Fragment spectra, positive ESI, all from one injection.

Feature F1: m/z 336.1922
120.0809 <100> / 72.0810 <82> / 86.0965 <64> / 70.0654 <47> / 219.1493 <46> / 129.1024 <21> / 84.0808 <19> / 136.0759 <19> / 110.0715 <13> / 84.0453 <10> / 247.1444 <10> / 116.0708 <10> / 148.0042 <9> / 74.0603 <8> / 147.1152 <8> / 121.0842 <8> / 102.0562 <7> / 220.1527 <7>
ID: Ion C17H26N3O4+, likely [M+H]+ of C17H25N3O4; structure open. (p = 0.95). Elutes at 1.7 min.
Peak assignments: 247.1444 = C14H19N2O2+; 219.1493 = C13H19N2O+; 136.0759 = C8H10NO+; 129.1024 = C6H13N2O+; 120.0809 = C8H10N+; 116.0708 = C5H10NO2+; 110.0715 = C5H8N3+; 86.0965 = C5H12N+; 84.0808 = C5H10N+; 84.0453 = C4H6NO+; 74.0603 = C3H8NO+; 72.0810 = C4H10N+; 70.0654 = C4H8N+
Possible structures for C17H25N3O4 [M+H]+ (probability): 0.45 Phe-Val-Ala, CC(NC(=O)C(NC(=O)C(N)Cc1ccccc1)C(C)C)C(=O)O; 0.08 Phe-Ala-Val, CC(NC(=O)C(N)Cc1ccccc1)C(=O)NC(C(=O)O)C(C)C; 0.47 none of these

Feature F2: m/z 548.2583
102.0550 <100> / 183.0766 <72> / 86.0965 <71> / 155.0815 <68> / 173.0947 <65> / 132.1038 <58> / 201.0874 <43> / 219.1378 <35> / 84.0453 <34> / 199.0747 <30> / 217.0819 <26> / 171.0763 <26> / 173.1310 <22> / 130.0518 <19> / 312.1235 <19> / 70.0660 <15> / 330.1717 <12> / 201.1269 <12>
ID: Ion C22H38N5O11+, likely [M+H]+ of C22H37N5O11; structure open. Class: Polypeptides. (p = 0.99). Elutes at 1.4 min.
Peak assignments: 330.1717 = C19H24NO4+; 219.1378 = C14H19O2+; 217.0819 = C8H13N2O5+; 201.1269 = C14H17O+; 201.0874 = C8H13N2O4+; 199.0747 = C13H11O2+; 183.0766 = C8H11N2O3+; 173.0947 = C10H11N3+•; 171.0763 = C7H11N2O3+; 155.0815 = C7H11N2O2+; 130.0518 = C8H6N2+•; 102.0550 = C4H8NO2+; 86.0965 = C5H12N+; 84.0453 = C4H6NO+; 70.0660 = C4H8N+
Possible structures for C22H37N5O11 [M+H]+ (probability): 0.15 CC(C)CC(NC(=O)C(CO)NC(=O)C(CCC(=O)O)NC(=O)C(C)NC(=O)C(N)CCC(=O)O)C(=O)O (in silico); 0.85 none of these

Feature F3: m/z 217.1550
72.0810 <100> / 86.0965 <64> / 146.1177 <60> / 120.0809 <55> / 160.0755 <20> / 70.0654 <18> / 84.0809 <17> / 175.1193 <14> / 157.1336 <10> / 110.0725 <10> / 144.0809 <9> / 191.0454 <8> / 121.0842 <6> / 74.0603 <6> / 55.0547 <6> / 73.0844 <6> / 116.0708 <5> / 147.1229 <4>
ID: Ion C10H21N2O3+, likely [M+H]+ of C10H20N2O3; structure open. Class: Carboxylic acids and derivatives. (p = 0.99). Elutes at 1.8 min.
Peak assignments: 157.1336 = C8H17N2O+; 146.1177 = C7H16NO2+; 120.0809 = C8H10N+; 116.0708 = C5H10NO2+; 86.0965 = C5H12N+; 84.0809 = C5H10N+; 74.0603 = C3H8NO+; 72.0810 = C4H10N+; 70.0654 = C4H8N+; 55.0547 = C4H7+

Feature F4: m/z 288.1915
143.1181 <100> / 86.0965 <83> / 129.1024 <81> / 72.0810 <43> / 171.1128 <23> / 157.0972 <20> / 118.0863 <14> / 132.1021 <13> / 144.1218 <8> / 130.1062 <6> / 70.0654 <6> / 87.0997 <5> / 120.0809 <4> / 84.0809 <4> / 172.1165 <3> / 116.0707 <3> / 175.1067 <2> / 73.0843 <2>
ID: Ion C13H26N3O4+, likely [M+H]+ of C13H25N3O4; structure open. (p = 0.99). Elutes at 1.8 min.
Peak assignments: 171.1128 = C8H15N2O2+; 157.0972 = C7H13N2O2+; 143.1181 = C7H15N2O+; 132.1021 = C6H14NO2+; 129.1024 = C6H13N2O+; 120.0809 = C8H10N+; 118.0863 = C5H12NO2+; 86.0965 = C5H12N+; 84.0809 = C5H10N+; 72.0810 = C4H10N+; 70.0654 = C4H8N+
Possible structures for C13H25N3O4 [M+H]+ (probability): 0.23 Gly-Ile-Val, CCC(C)C(NC(=O)CN)C(=O)NC(C(=O)O)C(C)C; 0.07 Gly-Leu-Val, CC(C)CC(NC(=O)CN)C(=O)NC(C(=O)O)C(C)C; 0.70 none of these

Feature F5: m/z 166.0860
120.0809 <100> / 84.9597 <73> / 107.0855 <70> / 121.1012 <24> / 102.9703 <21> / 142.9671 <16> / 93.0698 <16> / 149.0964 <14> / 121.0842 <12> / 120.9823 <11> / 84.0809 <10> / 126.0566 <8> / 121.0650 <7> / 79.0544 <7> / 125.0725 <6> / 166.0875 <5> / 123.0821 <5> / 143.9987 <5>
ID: Composition C9H12NO2+; not identified further. Possibly formed in the source. (p = 1.00). Elutes at 1.8 min.
Peak assignments: 166.0875 = C9H12NO2+ precursor; 121.0650 = C8H9O+; 120.0809 = C8H10N+; 107.0855 = C8H11+; 93.0698 = C7H9+; 84.0809 = C5H10N+; 79.0544 = C6H7+

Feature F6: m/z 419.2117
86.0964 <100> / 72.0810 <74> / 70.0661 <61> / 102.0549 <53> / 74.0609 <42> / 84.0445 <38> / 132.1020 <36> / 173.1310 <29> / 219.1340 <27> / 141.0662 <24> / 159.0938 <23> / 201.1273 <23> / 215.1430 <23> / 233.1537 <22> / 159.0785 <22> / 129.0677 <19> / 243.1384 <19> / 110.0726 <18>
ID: Ion C17H31N4O8+, likely [M+H]+ of C17H30N4O8; structure open. (p = 0.91). Elutes at 1.4 min.
Peak assignments: 233.1537 = C15H21O2+; 219.1340 = C9H19N2O4+; 215.1430 = C15H19O+; 201.1273 = C14H17O+; 159.0785 = C9H9N3+•; 141.0662 = C6H9N2O2+; 132.1020 = C6H14NO2+; 102.0549 = C4H8NO2+; 86.0964 = C5H12N+; 84.0445 = C4H6NO+; 74.0609 = C3H8NO+; 72.0810 = C4H10N+; 70.0661 = C4H8N+

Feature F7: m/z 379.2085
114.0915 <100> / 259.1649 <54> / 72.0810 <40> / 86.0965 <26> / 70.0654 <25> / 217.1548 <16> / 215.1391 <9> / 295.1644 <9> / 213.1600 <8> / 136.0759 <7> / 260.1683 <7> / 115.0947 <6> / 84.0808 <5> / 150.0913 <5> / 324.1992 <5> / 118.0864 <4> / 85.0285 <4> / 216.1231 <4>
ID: Ion C16H31N2O8+, likely [M+H]+ of C16H30N2O8; structure open. Class: Carboxylic acids and derivatives. (p = 0.96). Elutes at 1.9 min.
Peak assignments: 295.1644 = C15H23N2O4+; 259.1649 = C12H23N2O4+; 217.1548 = C10H21N2O3+; 215.1391 = C10H19N2O3+; 213.1600 = C11H21N2O2+; 150.0913 = C9H12NO+; 136.0759 = C8H10NO+; 114.0915 = C6H12NO+; 86.0965 = C5H12N+; 84.0808 = C5H10N+; 72.0810 = C4H10N+; 70.0654 = C4H8N+

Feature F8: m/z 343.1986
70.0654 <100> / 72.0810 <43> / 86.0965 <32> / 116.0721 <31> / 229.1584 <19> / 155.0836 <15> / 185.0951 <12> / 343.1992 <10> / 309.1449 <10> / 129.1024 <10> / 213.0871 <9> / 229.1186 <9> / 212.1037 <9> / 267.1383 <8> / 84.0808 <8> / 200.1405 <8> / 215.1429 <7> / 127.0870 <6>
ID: Ion C15H27N4O5+, likely [M+H]+ of C15H26N4O5; structure open. Class: Carboxylic acids and derivatives. (p = 0.96). Elutes at 1.4 min.
Peak assignments: 343.1992 = C15H27N4O5+ precursor; 229.1584 = C14H19N3+•; 229.1186 = C10H17N2O4+; 213.0871 = C9H13N2O4+; 212.1037 = C9H14N3O3+; 129.1024 = C6H13N2O+; 127.0870 = C6H11N2O+; 86.0965 = C5H12N+; 84.0808 = C5H10N+; 72.0810 = C4H10N+; 70.0654 = C4H8N+
Possible structures for C15H26N4O5 [M+H]+ (probability): 0.11 Asn-Ile-Pro, CCC(C)C(NC(=O)C(N)CC(N)=O)C(=O)N1CCCC1C(=O)O; 0.06 Asn-Leu-Pro, CC(C)CC(NC(=O)C(N)CC(N)=O)C(=O)N1CCCC1C(=O)O; 0.83 none of these

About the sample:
Species: Mus musculus
Instrument: Q-Exactive
Preparation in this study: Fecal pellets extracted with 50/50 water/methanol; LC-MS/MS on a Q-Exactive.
Dose: 8 weeks
Time: collection 15
Cage: 4
Treatment: room air control
Extract: 50/50 water/methanol
Material: feces
Latitude and longitude as deposited: 32.84 N, 117.26 W
Setting: On counter
Medium: high-fat diet
Genotype: LDLR knockout
Title: Mouse Fecal Metabolites
Tags: Mouse, Fecal, Feces
